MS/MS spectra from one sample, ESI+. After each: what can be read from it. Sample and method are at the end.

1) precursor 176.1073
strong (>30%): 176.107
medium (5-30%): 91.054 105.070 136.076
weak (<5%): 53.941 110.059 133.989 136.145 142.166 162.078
Likely formula C11H13NO ([M+H]+, ion C11H14NO+). RT = 3.3 min.
Fragment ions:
- m/z 91.054 C7H7+
- m/z 105.070 C8H9+
- m/z 136.076 C8H10NO+
- m/z 176.107 precursor

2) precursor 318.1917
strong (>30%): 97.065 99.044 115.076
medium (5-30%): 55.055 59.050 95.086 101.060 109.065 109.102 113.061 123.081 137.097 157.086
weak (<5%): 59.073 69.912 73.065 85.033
Likely formula C15H24O6 ([M+NH4]+, ion C15H28NO6+). RT = 3.4 min.
Ranked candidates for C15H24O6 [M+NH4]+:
- 11% CC=COC1C(C2COC(C)(C)O2)OC2OC(C)(C)OC21
- 89% other
Fragment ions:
- m/z 55.055 C4H7+
- m/z 59.050 C3H7O+
- m/z 73.065 C4H9O+
- m/z 95.086 C7H11+
- m/z 97.065 C6H9O+
- m/z 99.044 C5H7O2+
- m/z 101.060 C5H9O2+
- m/z 109.065 C7H9O+
- m/z 109.102 C8H13+
- m/z 113.061 C6H9O2+
- m/z 115.076 C6H11O2+
- m/z 123.081 C8H11O+
- m/z 137.097 C9H13O+
- m/z 157.086 C8H13O3+

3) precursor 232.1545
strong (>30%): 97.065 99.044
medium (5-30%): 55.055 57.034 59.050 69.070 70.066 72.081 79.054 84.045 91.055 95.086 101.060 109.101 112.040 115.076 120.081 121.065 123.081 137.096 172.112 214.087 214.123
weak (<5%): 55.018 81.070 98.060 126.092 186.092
Likely formula C11H18O4 ([M+NH4]+, ion C11H22NO4+). RT = 3.3 min.
Fragment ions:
- m/z 55.018 C3H3O+
- m/z 55.055 C4H7+
- m/z 57.034 C3H5O+
- m/z 59.050 C3H7O+
- m/z 69.070 C5H9+
- m/z 79.054 C6H7+
- m/z 81.070 C6H9+
- m/z 91.055 C7H7+
- m/z 95.086 C7H11+
- m/z 97.065 C6H9O+
- m/z 99.044 C5H7O2+
- m/z 101.060 C5H9O2+
- m/z 109.101 C8H13+
- m/z 115.076 C6H11O2+
- m/z 121.065 C8H9O+
- m/z 123.081 C8H11O+
- m/z 137.096 C9H13O+

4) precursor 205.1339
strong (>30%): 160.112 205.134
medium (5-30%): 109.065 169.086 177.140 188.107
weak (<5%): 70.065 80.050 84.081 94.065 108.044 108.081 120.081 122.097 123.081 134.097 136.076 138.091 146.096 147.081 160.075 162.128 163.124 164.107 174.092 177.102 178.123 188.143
Composition C12H17N2O+; not identified further. RT = 3.3 min.
Fragment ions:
- m/z 70.065 C4H8N+
- m/z 80.050 C5H6N+
- m/z 84.081 C5H10N+
- m/z 94.065 C6H8N+
- m/z 108.044 C6H6NO+
- m/z 108.081 C7H10N+
- m/z 109.065 C7H9O+
- m/z 120.081 C8H10N+
- m/z 122.097 C8H12N+
- m/z 123.081 C8H11O+
- m/z 134.097 C9H12N+
- m/z 136.076 C8H10NO+
- m/z 138.091 C8H12NO+
- m/z 146.096 C10H12N+
- m/z 147.081 C10H11O+
- m/z 160.075 C10H10NO+
- m/z 160.112 C11H14N+
- m/z 162.128 C11H16N+
- m/z 163.124 C10H15N2+
- m/z 164.107 C10H14NO+
- m/z 174.092 C11H12NO+
- m/z 177.102 C10H13N2O+
- m/z 177.140 C11H17N2+
- m/z 178.123 C11H16NO+
- m/z 188.107 C12H14NO+
- m/z 205.134 precursor

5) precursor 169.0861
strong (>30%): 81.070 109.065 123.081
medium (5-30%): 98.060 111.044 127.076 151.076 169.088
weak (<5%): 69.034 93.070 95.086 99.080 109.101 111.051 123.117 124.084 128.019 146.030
Composition C9H13O3+; not identified further. RT = 3.2 min.
Fragment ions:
- m/z 69.034 C4H5O+
- m/z 81.070 C6H9+
- m/z 95.086 C7H11+
- m/z 109.065 C7H9O+
- m/z 111.044 C6H7O2+
- m/z 123.081 C8H11O+
- m/z 127.076 C7H11O2+
- m/z 151.076 C9H11O2+
- m/z 169.088 precursor

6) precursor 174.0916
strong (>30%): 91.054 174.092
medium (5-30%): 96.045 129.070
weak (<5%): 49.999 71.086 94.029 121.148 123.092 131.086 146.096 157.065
Composition C11H12NO+; not identified further. RT = 3.2 min.
Fragment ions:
- m/z 91.054 C7H7+
- m/z 94.029 C5H4NO+
- m/z 96.045 C5H6NO+
- m/z 129.070 C10H9+
- m/z 131.086 C10H11+
- m/z 146.096 C10H12N+
- m/z 157.065 C11H9O+
- m/z 174.092 precursor

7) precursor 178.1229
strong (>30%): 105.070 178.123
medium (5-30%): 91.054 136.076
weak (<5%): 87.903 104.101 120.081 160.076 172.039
Likely formula C11H15NO ([M+H]+, ion C11H16NO+). RT = 3.3 min.
Fragment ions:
- m/z 91.054 C7H7+
- m/z 105.070 C8H9+
- m/z 120.081 C8H10N+
- m/z 136.076 C8H10NO+
- m/z 178.123 precursor

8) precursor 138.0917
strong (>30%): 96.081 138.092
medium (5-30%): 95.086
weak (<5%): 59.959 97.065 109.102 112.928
Likely formula C8H11NO ([M+H]+, ion C8H12NO+). RT = 3.3 min.
Ranked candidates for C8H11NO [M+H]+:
- 25% 2-Acetyl-1-ethylpyrrole, CCn1cccc1C(C)=O
- 3% 3-methyl-1-azabicyclo[4.2.0]oct-2-en-8-one, CC1=CN2C(=O)CC2CC1
- 72% other
Fragment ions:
- m/z 95.086 C7H11+
- m/z 96.081 C6H10N+
- m/z 97.065 C6H9O+
- m/z 138.092 precursor

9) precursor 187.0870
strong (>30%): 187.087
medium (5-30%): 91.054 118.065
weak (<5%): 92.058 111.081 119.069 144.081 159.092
Composition C11H11N2O+; not identified further. RT = 3.3 min.
Fragment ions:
- m/z 91.054 C7H7+
- m/z 118.065 C8H8N+
- m/z 144.081 C10H10N+
- m/z 159.092 C10H11N2+
- m/z 187.087 precursor

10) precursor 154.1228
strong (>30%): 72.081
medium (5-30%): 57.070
Composition C9H16NO+; not identified further. RT = 3.2 min.
Fragment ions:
- m/z 57.070 C4H9+
- m/z 72.081 C4H10N+

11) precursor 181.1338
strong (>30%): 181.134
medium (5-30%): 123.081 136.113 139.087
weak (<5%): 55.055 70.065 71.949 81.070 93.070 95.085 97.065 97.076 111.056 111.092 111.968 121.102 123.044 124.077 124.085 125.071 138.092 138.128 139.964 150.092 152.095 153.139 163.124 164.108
Composition C10H17N2O+; not identified further. RT = 3.4 min.
Fragment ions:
- m/z 55.055 C4H7+
- m/z 70.065 C4H8N+
- m/z 81.070 C6H9+
- m/z 93.070 C7H9+
- m/z 95.085 C7H11+
- m/z 97.065 C6H9O+
- m/z 97.076 C5H9N2+
- m/z 111.056 C5H7N2O+
- m/z 111.092 C6H11N2+
- m/z 121.102 C9H13+
- m/z 123.081 C8H11O+
- m/z 124.077 C7H10NO+
- m/z 125.071 C6H9N2O+
- m/z 136.113 C9H14N+
- m/z 138.092 C8H12NO+
- m/z 138.128 C9H16N+
- m/z 139.087 C7H11N2O+
- m/z 150.092 C9H12NO+
- m/z 152.095 C8H12N2O+•
- m/z 153.139 C9H17N2+
- m/z 163.124 C10H15N2+
- m/z 164.108 C10H14NO+
- m/z 181.134 precursor

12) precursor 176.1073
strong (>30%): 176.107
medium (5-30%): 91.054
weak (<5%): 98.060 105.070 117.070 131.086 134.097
Composition C11H14NO+; not identified further. RT = 3.3 min.
Fragment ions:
- m/z 91.054 C7H7+
- m/z 98.060 C5H8NO+
- m/z 105.070 C8H9+
- m/z 117.070 C9H9+
- m/z 131.086 C10H11+
- m/z 134.097 C9H12N+
- m/z 176.107 precursor

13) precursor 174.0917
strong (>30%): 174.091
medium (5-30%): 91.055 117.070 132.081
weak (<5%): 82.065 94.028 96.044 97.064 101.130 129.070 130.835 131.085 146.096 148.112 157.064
Composition C11H12NO+; not identified further. RT = 3.2 min.
Fragment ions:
- m/z 82.065 C5H8N+
- m/z 91.055 C7H7+
- m/z 94.028 C5H4NO+
- m/z 96.044 C5H6NO+
- m/z 97.064 C6H9O+
- m/z 117.070 C9H9+
- m/z 129.070 C10H9+
- m/z 131.085 C10H11+
- m/z 132.081 C9H10N+
- m/z 146.096 C10H12N+
- m/z 174.091 precursor

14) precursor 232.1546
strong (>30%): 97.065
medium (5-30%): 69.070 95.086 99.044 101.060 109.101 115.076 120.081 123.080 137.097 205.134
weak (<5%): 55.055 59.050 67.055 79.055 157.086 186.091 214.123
Likely formula C11H18O4 ([M+NH4]+, ion C11H22NO4+). RT = 3.2 min.
Fragment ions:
- m/z 55.055 C4H7+
- m/z 59.050 C3H7O+
- m/z 69.070 C5H9+
- m/z 79.055 C6H7+
- m/z 95.086 C7H11+
- m/z 97.065 C6H9O+
- m/z 99.044 C5H7O2+
- m/z 101.060 C5H9O2+
- m/z 109.101 C8H13+
- m/z 115.076 C6H11O2+
- m/z 123.080 C8H11O+
- m/z 137.097 C9H13O+

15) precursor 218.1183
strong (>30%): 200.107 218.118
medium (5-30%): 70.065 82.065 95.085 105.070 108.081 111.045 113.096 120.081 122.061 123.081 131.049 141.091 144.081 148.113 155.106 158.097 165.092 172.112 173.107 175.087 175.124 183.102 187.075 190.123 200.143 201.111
Composition C13H16NO2+; not identified further. RT = 3.4 min.
Fragment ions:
- m/z 70.065 C4H8N+
- m/z 82.065 C5H8N+
- m/z 95.085 C7H11+
- m/z 105.070 C8H9+
- m/z 108.081 C7H10N+
- m/z 111.045 C6H7O2+
- m/z 113.096 C7H13O+
- m/z 120.081 C8H10N+
- m/z 122.061 C7H8NO+
- m/z 123.081 C8H11O+
- m/z 131.049 C9H7O+
- m/z 141.091 C8H13O2+
- m/z 144.081 C10H10N+
- m/z 148.113 C10H14N+
- m/z 158.097 C11H12N+
- m/z 165.092 C10H13O2+
- m/z 172.112 C12H14N+
- m/z 187.075 C12H11O2+
- m/z 190.123 C12H16NO+
- m/z 200.107 C13H14NO+
- m/z 218.118 precursor

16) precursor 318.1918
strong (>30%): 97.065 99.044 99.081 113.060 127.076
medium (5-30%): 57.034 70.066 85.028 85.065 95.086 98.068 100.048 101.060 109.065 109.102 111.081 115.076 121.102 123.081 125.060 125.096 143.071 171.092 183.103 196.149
Likely formula C15H24O6 ([M+NH4]+, ion C15H28NO6+). RT = 3.4 min.
Fragment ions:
- m/z 57.034 C3H5O+
- m/z 85.028 C4H5O2+
- m/z 85.065 C5H9O+
- m/z 95.086 C7H11+
- m/z 97.065 C6H9O+
- m/z 99.044 C5H7O2+
- m/z 99.081 C6H11O+
- m/z 101.060 C5H9O2+
- m/z 109.065 C7H9O+
- m/z 109.102 C8H13+
- m/z 111.081 C7H11O+
- m/z 113.060 C6H9O2+
- m/z 115.076 C6H11O2+
- m/z 121.102 C9H13+
- m/z 123.081 C8H11O+
- m/z 125.060 C7H9O2+
- m/z 125.096 C8H13O+
- m/z 127.076 C7H11O2+
- m/z 143.071 C7H11O3+
- m/z 183.103 C10H15O3+

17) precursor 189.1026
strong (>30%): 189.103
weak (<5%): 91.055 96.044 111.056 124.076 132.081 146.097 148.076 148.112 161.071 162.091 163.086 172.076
Ion formula probably C11H13N2O+. RT = 3.2 min.
Fragment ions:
- m/z 91.055 C7H7+
- m/z 96.044 C5H6NO+
- m/z 111.056 C5H7N2O+
- m/z 124.076 C7H10NO+
- m/z 132.081 C9H10N+
- m/z 146.097 C10H12N+
- m/z 148.076 C9H10NO+
- m/z 161.071 C9H9N2O+
- m/z 162.091 C10H12NO+
- m/z 163.086 C9H11N2O+
- m/z 172.076 C11H10NO+
- m/z 189.103 precursor

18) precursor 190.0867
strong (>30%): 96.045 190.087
Composition C11H12NO2+; not identified further. RT = 3.2 min.
Fragment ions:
- m/z 96.045 C5H6NO+
- m/z 190.087 precursor

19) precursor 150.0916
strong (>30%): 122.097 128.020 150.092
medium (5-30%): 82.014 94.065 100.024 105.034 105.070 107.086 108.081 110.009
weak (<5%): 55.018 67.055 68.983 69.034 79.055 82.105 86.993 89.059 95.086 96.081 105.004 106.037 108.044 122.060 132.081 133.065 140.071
Composition C9H12NO+; not identified further. RT = 3.3 min.
Fragment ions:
- m/z 55.018 C3H3O+
- m/z 69.034 C4H5O+
- m/z 79.055 C6H7+
- m/z 94.065 C6H8N+
- m/z 95.086 C7H11+
- m/z 96.081 C6H10N+
- m/z 105.034 C7H5O+
- m/z 105.070 C8H9+
- m/z 107.086 C8H11+
- m/z 108.044 C6H6NO+
- m/z 108.081 C7H10N+
- m/z 122.060 C7H8NO+
- m/z 122.097 C8H12N+
- m/z 132.081 C9H10N+
- m/z 133.065 C9H9O+
- m/z 150.092 precursor

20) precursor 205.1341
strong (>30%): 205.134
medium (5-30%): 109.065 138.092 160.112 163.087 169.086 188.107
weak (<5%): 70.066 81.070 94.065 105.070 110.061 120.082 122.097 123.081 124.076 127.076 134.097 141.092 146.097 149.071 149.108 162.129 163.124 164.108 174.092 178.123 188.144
Composition C12H17N2O+; not identified further. RT = 3.4 min.
Fragment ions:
- m/z 70.066 C4H8N+
- m/z 81.070 C6H9+
- m/z 94.065 C6H8N+
- m/z 105.070 C8H9+
- m/z 109.065 C7H9O+
- m/z 110.061 C6H8NO+
- m/z 120.082 C8H10N+
- m/z 122.097 C8H12N+
- m/z 123.081 C8H11O+
- m/z 124.076 C7H10NO+
- m/z 134.097 C9H12N+
- m/z 138.092 C8H12NO+
- m/z 146.097 C10H12N+
- m/z 149.071 C8H9N2O+
- m/z 149.108 C9H13N2+
- m/z 160.112 C11H14N+
- m/z 162.129 C11H16N+
- m/z 163.087 C9H11N2O+
- m/z 163.124 C10H15N2+
- m/z 164.108 C10H14NO+
- m/z 174.092 C11H12NO+
- m/z 178.123 C11H16NO+
- m/z 188.107 C12H14NO+
- m/z 205.134 precursor

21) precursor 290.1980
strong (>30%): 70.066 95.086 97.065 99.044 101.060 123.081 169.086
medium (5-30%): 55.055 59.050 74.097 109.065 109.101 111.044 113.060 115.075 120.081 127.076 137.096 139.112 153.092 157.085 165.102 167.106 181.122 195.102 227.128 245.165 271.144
Composition C14H28NO5+; not identified further. RT = 3.2 min.
Fragment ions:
- m/z 55.055 C4H7+
- m/z 59.050 C3H7O+
- m/z 95.086 C7H11+
- m/z 97.065 C6H9O+
- m/z 99.044 C5H7O2+
- m/z 101.060 C5H9O2+
- m/z 109.065 C7H9O+
- m/z 109.101 C8H13+
- m/z 111.044 C6H7O2+
- m/z 113.060 C6H9O2+
- m/z 115.075 C6H11O2+
- m/z 123.081 C8H11O+
- m/z 127.076 C7H11O2+
- m/z 137.096 C9H13O+
- m/z 139.112 C9H15O+
- m/z 153.092 C9H13O2+
- m/z 157.085 C8H13O3+
- m/z 181.122 C11H17O2+
- m/z 195.102 C11H15O3+
- m/z 227.128 C12H19O4+

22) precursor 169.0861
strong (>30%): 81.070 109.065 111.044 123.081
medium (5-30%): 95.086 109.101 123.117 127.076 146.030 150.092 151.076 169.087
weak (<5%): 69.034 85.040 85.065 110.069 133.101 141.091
Composition C9H13O3+; not identified further. RT = 3.3 min.
Fragment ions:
- m/z 81.070 C6H9+
- m/z 85.065 C5H9O+
- m/z 95.086 C7H11+
- m/z 109.065 C7H9O+
- m/z 111.044 C6H7O2+
- m/z 123.081 C8H11O+
- m/z 127.076 C7H11O2+
- m/z 151.076 C9H11O2+
- m/z 169.087 precursor

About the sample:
Organism or sample type: Homo sapiens
Instrument: Q Exactive
Study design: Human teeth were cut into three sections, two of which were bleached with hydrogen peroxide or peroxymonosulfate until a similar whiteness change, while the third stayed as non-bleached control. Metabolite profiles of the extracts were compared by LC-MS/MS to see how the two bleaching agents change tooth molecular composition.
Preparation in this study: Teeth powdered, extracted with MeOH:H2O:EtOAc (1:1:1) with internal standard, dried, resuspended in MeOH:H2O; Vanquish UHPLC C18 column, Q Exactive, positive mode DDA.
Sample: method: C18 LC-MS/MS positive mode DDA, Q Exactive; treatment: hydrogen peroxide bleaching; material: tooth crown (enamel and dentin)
Study: phase 3 300 human teeth samples
Tags: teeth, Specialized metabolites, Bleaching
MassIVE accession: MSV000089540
